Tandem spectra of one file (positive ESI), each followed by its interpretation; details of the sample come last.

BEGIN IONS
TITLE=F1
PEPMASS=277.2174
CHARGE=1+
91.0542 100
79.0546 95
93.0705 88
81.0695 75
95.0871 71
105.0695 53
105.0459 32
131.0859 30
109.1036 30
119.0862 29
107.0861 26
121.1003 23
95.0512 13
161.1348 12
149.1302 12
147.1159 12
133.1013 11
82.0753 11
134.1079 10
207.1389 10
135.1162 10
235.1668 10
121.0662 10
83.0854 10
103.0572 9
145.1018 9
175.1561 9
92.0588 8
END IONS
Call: Ion formula C18H29O2+; adduct and structure open. (p = 1.00). Retention 4.5 min.
Fragment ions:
  m/z 207.1389 C13H19O2+ (loss of C5H10)
  m/z 147.1159 C11H15+ (loss of C7H14O2)
  m/z 145.1018 C11H13+ (loss of C7H16O2)
  m/z 135.1162 C10H15+ (loss of C8H14O2)
  m/z 133.1013 C10H13+ (loss of C8H16O2)
  m/z 131.0859 C10H11+ (loss of C8H18O2)
  m/z 121.1003 C9H13+ (loss of C9H16O2)
  m/z 121.0662 C8H9O+ (loss of C10H20O)
  m/z 119.0862 C9H11+ (loss of C9H18O2)
  m/z 107.0861 C8H11+ (loss of C10H18O2)
  m/z 105.0695 C8H9+ (loss of C10H20O2)
  m/z 95.0871 C7H11+ (loss of C11H18O2)
  m/z 95.0512 C6H7O+ (loss of C12H22O)
  m/z 93.0705 C7H9+ (loss of C11H20O2)
  m/z 91.0542 C7H7+ (loss of C11H22O2)
  m/z 83.0854 C6H11+ (loss of C12H18O2)
  m/z 81.0695 C6H9+ (loss of C12H20O2)
  m/z 79.0546 C6H7+ (loss of C12H22O2)

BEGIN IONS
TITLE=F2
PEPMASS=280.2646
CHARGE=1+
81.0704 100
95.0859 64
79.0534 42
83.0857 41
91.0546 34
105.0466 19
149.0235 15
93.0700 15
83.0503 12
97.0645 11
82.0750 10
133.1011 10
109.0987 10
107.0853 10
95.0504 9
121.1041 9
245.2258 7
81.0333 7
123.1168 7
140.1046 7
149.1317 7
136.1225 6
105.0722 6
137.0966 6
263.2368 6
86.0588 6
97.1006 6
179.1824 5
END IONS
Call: Ion formula C18H34NO+; adduct and structure open. (p = 0.99). Retention 4.5 min.
Fragment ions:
  m/z 263.2368 C18H31O+ (loss of NH3)
  m/z 245.2258 C18H29+ (loss of H2O + NH3)
  m/z 149.1317 C11H17+ (loss of C7H17NO)
  m/z 137.0966 C9H13O+ (loss of C9H21N)
  m/z 133.1011 C10H13+ (loss of C8H21NO)
  m/z 123.1168 C9H15+ (loss of C9H19NO)
  m/z 107.0853 C8H11+ (loss of C10H23NO)
  m/z 97.1006 C7H13+ (loss of C11H21NO)
  m/z 97.0645 C6H9O+ (loss of C12H25N)
  m/z 95.0859 C7H11+ (loss of C11H23NO)
  m/z 95.0504 C6H7O+ (loss of C12H27N)
  m/z 93.0700 C7H9+ (loss of C11H25NO)
  m/z 91.0546 C7H7+ (loss of C11H27NO)
  m/z 86.0588 C4H8NO+ (loss of C14H26)
  m/z 83.0857 C6H11+ (loss of C12H23NO)
  m/z 83.0503 C5H7O+ (loss of C13H27N)
  m/z 81.0704 C6H9+ (loss of C12H25NO)
  m/z 81.0333 C5H5O+ (loss of C13H29N)
  m/z 79.0534 C6H7+

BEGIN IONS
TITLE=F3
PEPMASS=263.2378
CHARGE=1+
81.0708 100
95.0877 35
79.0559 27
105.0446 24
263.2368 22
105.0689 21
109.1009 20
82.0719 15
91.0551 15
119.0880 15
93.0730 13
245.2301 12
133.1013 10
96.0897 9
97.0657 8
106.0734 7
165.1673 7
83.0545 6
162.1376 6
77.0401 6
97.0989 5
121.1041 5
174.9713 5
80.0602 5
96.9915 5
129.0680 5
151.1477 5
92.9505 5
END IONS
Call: Ion formula C18H31O+; adduct and structure open. (p = 0.99). Retention 4.6 min.
Fragment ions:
  m/z 263.2368 precursor
  m/z 151.1477 C11H19+ (loss of C7H12O)
  m/z 133.1013 C10H13+ (loss of C8H18O)
  m/z 109.1009 C8H13+ (loss of C10H18O)
  m/z 105.0689 C8H9+ (loss of C10H22O)
  m/z 97.0657 C6H9O+ (loss of C12H22)
  m/z 91.0551 C7H7+ (loss of C11H24O)
  m/z 81.0708 C6H9+ (loss of C12H22O)
  m/z 79.0559 C6H7+ (loss of C12H24O)
  m/z 77.0401 C6H5+ (loss of C12H26O)

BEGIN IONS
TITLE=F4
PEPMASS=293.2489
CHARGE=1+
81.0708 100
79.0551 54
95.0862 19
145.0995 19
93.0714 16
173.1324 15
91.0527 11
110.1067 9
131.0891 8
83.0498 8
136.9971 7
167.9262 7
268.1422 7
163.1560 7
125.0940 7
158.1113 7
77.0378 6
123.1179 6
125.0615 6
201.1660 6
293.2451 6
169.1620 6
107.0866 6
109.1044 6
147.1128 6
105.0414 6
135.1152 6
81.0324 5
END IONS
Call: Ion formula C19H33O2+; adduct and structure open. (p = 0.99). Retention 4.6 min.
Fragment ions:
  m/z 293.2451 precursor
  m/z 135.1152 C10H15+ (loss of C9H18O2)
  m/z 125.0615 C7H9O2+ (loss of C12H24)
  m/z 123.1179 C9H15+ (loss of C10H18O2)
  m/z 107.0866 C8H11+ (loss of C11H22O2)
  m/z 95.0862 C7H11+ (loss of C12H22O2)
  m/z 93.0714 C7H9+
  m/z 91.0527 C7H7+
  m/z 83.0498 C5H7O+
  m/z 81.0708 C6H9+
  m/z 81.0324 C5H5O+
  m/z 79.0551 C6H7+
  m/z 77.0378 C6H5+

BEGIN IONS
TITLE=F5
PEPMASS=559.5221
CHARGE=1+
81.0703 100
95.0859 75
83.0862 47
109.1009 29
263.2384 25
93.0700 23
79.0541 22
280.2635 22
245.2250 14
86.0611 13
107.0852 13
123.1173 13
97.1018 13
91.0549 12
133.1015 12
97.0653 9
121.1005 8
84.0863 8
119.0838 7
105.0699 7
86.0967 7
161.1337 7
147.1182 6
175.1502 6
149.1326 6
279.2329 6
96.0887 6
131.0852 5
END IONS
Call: Ion formula C36H67N2O2+; adduct and structure open. (p = 0.95). Retention 4.7 min.
Fragment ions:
  m/z 280.2635 C18H34NO+
  m/z 279.2329 C18H31O2+
  m/z 263.2384 C18H31O+
  m/z 175.1502 C13H19+
  m/z 161.1337 C12H17+
  m/z 149.1326 C11H17+
  m/z 147.1182 C11H15+
  m/z 133.1015 C10H13+
  m/z 131.0852 C10H11+
  m/z 123.1173 C9H15+
  m/z 121.1005 C9H13+
  m/z 119.0838 C9H11+
  m/z 109.1009 C8H13+
  m/z 107.0852 C8H11+
  m/z 105.0699 C8H9+
  m/z 97.1018 C7H13+
  m/z 97.0653 C6H9O+
  m/z 95.0859 C7H11+
  m/z 93.0700 C7H9+
  m/z 91.0549 C7H7+
  m/z 86.0967 C5H12N+
  m/z 86.0611 C4H8NO+
  m/z 83.0862 C6H11+
  m/z 81.0703 C6H9+
  m/z 79.0541 C6H7+

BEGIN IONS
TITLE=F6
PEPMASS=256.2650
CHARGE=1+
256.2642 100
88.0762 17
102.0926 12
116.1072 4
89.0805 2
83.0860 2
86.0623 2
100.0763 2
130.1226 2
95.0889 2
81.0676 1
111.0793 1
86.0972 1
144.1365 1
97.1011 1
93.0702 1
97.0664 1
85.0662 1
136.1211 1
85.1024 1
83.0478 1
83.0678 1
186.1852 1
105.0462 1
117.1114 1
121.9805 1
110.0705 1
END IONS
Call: Ion formula C16H34NO+; adduct and structure open. Likely class: Fatty Acyls. (p = 1.00). Retention 4.7 min.
Fragment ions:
  m/z 256.2642 precursor
  m/z 186.1852 C11H24NO+ (loss of C5H10)
  m/z 130.1226 C7H16NO+ (loss of C9H18)
  m/z 116.1072 C6H14NO+ (loss of C10H20)
  m/z 111.0793 C7H11O+ (loss of C9H23N)
  m/z 102.0926 C5H12NO+ (loss of C11H22)
  m/z 100.0763 C5H10NO+ (loss of C11H24)
  m/z 97.1011 C7H13+ (loss of C9H21NO)
  m/z 97.0664 C6H9O+ (loss of C10H25N)
  m/z 93.0702 C7H9+ (loss of C9H25NO)
  m/z 88.0762 C4H10NO+ (loss of C12H24)
  m/z 86.0972 C5H12N+ (loss of C11H22O)
  m/z 85.1024 C6H13+ (loss of C10H21NO)
  m/z 85.0662 C5H9O+ (loss of C11H25N)
  m/z 83.0860 C6H11+ (loss of C10H23NO)
  m/z 83.0478 C5H7O+ (loss of C11H27N)

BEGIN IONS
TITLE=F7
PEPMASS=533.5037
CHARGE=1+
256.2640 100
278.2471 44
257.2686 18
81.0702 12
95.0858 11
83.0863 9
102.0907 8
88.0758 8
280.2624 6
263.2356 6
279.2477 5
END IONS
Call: Ion formula C32H66N2NaO2+; adduct and structure open. This ion alone may not settle the call. (p = 0.98). Retention 4.7 min.
Fragment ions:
  m/z 256.2640 C16H34NO+
  m/z 102.0907 C5H12NO+
  m/z 95.0858 C7H11+
  m/z 88.0758 C4H10NO+
  m/z 83.0863 C6H11+
  m/z 81.0702 C6H9+

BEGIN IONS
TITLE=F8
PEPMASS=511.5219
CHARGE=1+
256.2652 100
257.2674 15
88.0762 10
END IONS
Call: Ion formula C32H67N2O2+; adduct and structure open. Likely class: Fatty Acyls. (p = 1.00). Retention 4.8 min.
Fragment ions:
  m/z 256.2652 C16H34NO+
  m/z 88.0762 C4H10NO+

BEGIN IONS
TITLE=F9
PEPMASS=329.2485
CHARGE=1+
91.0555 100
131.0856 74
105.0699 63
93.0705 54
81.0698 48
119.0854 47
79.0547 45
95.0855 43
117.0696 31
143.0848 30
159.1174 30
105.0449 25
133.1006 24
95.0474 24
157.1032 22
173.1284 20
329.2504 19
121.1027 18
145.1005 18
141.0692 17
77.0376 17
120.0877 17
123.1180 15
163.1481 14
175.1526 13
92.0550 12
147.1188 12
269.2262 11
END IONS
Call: Ion formula C22H33O2+; adduct and structure open. (p = 1.00). Retention 4.9 min.
Fragment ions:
  m/z 329.2504 precursor
  m/z 269.2262 C20H29+ (loss of C2H4O2)
  m/z 163.1481 C12H19+ (loss of C10H14O2)
  m/z 159.1174 C12H15+ (loss of C10H18O2)
  m/z 157.1032 C12H13+ (loss of C10H20O2)
  m/z 147.1188 C11H15+ (loss of C11H18O2)
  m/z 145.1005 C11H13+ (loss of C11H20O2)
  m/z 143.0848 C11H11+ (loss of C11H22O2)
  m/z 141.0692 C11H9+ (loss of C11H24O2)
  m/z 133.1006 C10H13+ (loss of C12H20O2)
  m/z 131.0856 C10H11+ (loss of C12H22O2)
  m/z 123.1180 C9H15+
  m/z 121.1027 C9H13+
  m/z 119.0854 C9H11+
  m/z 117.0696 C9H9+
  m/z 105.0699 C8H9+
  m/z 95.0855 C7H11+
  m/z 95.0474 C6H7O+
  m/z 93.0705 C7H9+
  m/z 91.0555 C7H7+
  m/z 81.0698 C6H9+
  m/z 79.0547 C6H7+
  m/z 77.0376 C6H5+

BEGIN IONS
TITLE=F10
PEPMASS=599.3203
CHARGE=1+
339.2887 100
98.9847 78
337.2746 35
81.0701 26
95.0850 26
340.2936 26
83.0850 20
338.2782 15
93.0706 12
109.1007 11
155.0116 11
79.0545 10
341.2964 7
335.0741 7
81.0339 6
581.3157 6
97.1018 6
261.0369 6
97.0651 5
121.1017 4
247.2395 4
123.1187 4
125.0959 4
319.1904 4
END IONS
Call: Ion C27H52O12P+, likely [M+H]+ of C27H51O12P; structure open. Likely class: Glycerophospholipids. (p = 0.99). Retention 5.0 min.
Fragment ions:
  m/z 581.3157 C27H50O11P+ (loss of H2O)
  m/z 339.2887 C21H39O3+
  m/z 337.2746 C21H37O3+
  m/z 335.0741 C9H20O11P+
  m/z 319.1904 C19H27O4+
  m/z 125.0959 C8H13O+
  m/z 123.1187 C9H15+
  m/z 121.1017 C9H13+
  m/z 109.1007 C8H13+
  m/z 98.9847 H4O4P+
  m/z 97.1018 C7H13+
  m/z 97.0651 C6H9O+
  m/z 95.0850 C7H11+
  m/z 93.0706 C7H9+
  m/z 83.0850 C6H11+
  m/z 81.0701 C6H9+
  m/z 81.0339 C5H5O+
  m/z 79.0545 C6H7+

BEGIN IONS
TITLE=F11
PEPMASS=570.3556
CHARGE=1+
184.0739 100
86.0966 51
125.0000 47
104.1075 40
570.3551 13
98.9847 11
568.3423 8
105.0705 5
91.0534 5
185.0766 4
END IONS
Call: [M+H]+ of LPC 22:5, C30H52NO7P (rule-based lipid annotation). Retention 5.0 min.
Fragment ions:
  m/z 570.3551 precursor
  m/z 125.0000 C2H6O4P+
  m/z 105.0705 C8H9+
  m/z 104.1075 C5H14NO+
  m/z 98.9847 H4O4P+
  m/z 91.0534 C7H7+
  m/z 86.0966 C5H12N+

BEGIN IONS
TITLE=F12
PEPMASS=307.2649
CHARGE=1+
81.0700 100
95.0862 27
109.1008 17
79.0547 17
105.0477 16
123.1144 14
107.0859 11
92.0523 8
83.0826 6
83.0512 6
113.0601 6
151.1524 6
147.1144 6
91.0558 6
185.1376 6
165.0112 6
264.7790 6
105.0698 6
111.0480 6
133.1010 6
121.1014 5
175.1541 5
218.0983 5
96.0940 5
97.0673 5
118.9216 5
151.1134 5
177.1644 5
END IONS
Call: Ion formula C20H35O2+; adduct and structure open. (p = 0.98). Retention 5.1 min.
Fragment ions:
  m/z 177.1644 C13H21+ (loss of C7H14O2)
  m/z 151.1134 C10H15O+ (loss of C10H20O)
  m/z 133.1010 C10H13+ (loss of C10H22O2)
  m/z 121.1014 C9H13+ (loss of C11H22O2)
  m/z 113.0601 C6H9O2+ (loss of C14H26)
  m/z 109.1008 C8H13+ (loss of C12H22O2)
  m/z 107.0859 C8H11+
  m/z 105.0698 C8H9+
  m/z 95.0862 C7H11+
  m/z 91.0558 C7H7+
  m/z 81.0700 C6H9+
  m/z 79.0547 C6H7+

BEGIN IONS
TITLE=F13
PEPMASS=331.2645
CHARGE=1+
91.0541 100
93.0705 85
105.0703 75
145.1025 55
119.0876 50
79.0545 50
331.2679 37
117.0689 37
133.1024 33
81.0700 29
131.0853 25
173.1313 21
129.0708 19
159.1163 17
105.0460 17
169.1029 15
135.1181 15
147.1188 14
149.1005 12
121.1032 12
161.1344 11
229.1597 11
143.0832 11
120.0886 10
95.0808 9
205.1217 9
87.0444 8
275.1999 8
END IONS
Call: Ion formula C22H35O2+; adduct and structure open. (p = 1.00). Retention 5.1 min.
Fragment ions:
  m/z 275.1999 C18H27O2+ (loss of C4H8)
  m/z 229.1597 C16H21O+ (loss of C6H14O)
  m/z 205.1217 C13H17O2+ (loss of C9H18)
  m/z 173.1313 C13H17+ (loss of C9H18O2)
  m/z 169.1029 C13H13+ (loss of C9H22O2)
  m/z 161.1344 C12H17+ (loss of C10H18O2)
  m/z 159.1163 C12H15+ (loss of C10H20O2)
  m/z 147.1188 C11H15+ (loss of C11H20O2)
  m/z 145.1025 C11H13+ (loss of C11H22O2)
  m/z 135.1181 C10H15+ (loss of C12H20O2)
  m/z 133.1024 C10H13+ (loss of C12H22O2)
  m/z 131.0853 C10H11+
  m/z 129.0708 C10H9+
  m/z 121.1032 C9H13+
  m/z 119.0876 C9H11+
  m/z 117.0689 C9H9+
  m/z 105.0703 C8H9+
  m/z 93.0705 C7H9+
  m/z 91.0541 C7H7+
  m/z 87.0444 C4H7O2+
  m/z 81.0700 C6H9+
  m/z 79.0545 C6H7+

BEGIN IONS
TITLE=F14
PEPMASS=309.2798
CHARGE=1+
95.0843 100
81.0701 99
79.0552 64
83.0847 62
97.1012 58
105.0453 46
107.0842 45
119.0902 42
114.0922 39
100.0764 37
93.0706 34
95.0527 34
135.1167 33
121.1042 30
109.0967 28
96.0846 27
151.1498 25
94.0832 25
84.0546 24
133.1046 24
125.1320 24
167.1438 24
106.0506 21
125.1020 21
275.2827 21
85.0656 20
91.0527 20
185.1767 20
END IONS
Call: Ion formula C20H37O2+; adduct and structure open. (p = 0.99). Retention 5.4 min.
Fragment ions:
  m/z 167.1438 C11H19O+ (loss of C9H18O)
  m/z 151.1498 C11H19+ (loss of C9H18O2)
  m/z 135.1167 C10H15+ (loss of C10H22O2)
  m/z 125.1320 C9H17+ (loss of C11H20O2)
  m/z 107.0842 C8H11+
  m/z 97.1012 C7H13+
  m/z 95.0843 C7H11+
  m/z 93.0706 C7H9+
  m/z 91.0527 C7H7+
  m/z 85.0656 C5H9O+
  m/z 83.0847 C6H11+
  m/z 81.0701 C6H9+
  m/z 79.0552 C6H7+

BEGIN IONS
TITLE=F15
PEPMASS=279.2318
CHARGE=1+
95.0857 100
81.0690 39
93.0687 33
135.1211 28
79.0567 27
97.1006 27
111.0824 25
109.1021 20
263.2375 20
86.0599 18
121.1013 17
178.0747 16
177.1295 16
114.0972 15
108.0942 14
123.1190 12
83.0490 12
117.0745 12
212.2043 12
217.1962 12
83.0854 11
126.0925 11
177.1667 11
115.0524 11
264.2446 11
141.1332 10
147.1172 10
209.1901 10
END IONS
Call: Ion formula C18H31O2+; adduct and structure open. (p = 0.98). Retention 5.6 min.
Fragment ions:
  m/z 217.1962 C16H25+ (loss of C2H6O2)
  m/z 209.1901 C14H25O+ (loss of C4H6O)
  m/z 177.1295 C12H17O+ (loss of C6H14O)
  m/z 147.1172 C11H15+ (loss of C7H16O2)
  m/z 121.1013 C9H13+ (loss of C9H18O2)
  m/z 111.0824 C7H11O+ (loss of C11H20O)
  m/z 109.1021 C8H13+ (loss of C10H18O2)
  m/z 97.1006 C7H13+ (loss of C11H18O2)
  m/z 95.0857 C7H11+ (loss of C11H20O2)
  m/z 93.0687 C7H9+ (loss of C11H22O2)
  m/z 83.0854 C6H11+ (loss of C12H20O2)
  m/z 83.0490 C5H7O+ (loss of C13H24O)
  m/z 81.0690 C6H9+ (loss of C12H22O2)

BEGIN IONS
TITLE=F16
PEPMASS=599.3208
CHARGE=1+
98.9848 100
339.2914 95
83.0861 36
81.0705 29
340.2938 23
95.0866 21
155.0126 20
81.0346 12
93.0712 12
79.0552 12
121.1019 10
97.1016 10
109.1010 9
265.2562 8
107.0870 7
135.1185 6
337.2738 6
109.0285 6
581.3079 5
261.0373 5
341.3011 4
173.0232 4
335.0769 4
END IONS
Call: Ion C27H52O12P+, likely [M+H]+ of C27H51O12P; structure open. Likely class: Glycerophospholipids. (p = 0.99). Retention 5.6 min.
Fragment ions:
  m/z 581.3079 C27H50O11P+ (loss of H2O)
  m/z 339.2914 C21H39O3+
  m/z 337.2738 C21H37O3+
  m/z 335.0769 C9H20O11P+
  m/z 265.2562 C18H33O+
  m/z 135.1185 C10H15+
  m/z 121.1019 C9H13+
  m/z 109.1010 C8H13+
  m/z 109.0285 C6H5O2+
  m/z 107.0870 C8H11+
  m/z 98.9848 H4O4P+
  m/z 97.1016 C7H13+
  m/z 95.0866 C7H11+
  m/z 93.0712 C7H9+
  m/z 83.0861 C6H11+
  m/z 81.0705 C6H9+
  m/z 81.0346 C5H5O+
  m/z 79.0552 C6H7+

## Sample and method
Organism: Mus musculus
Instrument: maXis
Material: footpad tissue
Dataset: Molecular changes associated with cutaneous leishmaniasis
Tags: Leishmania major, cutaneous leishmaniasis, footpads, cell culture, parasite
Accession: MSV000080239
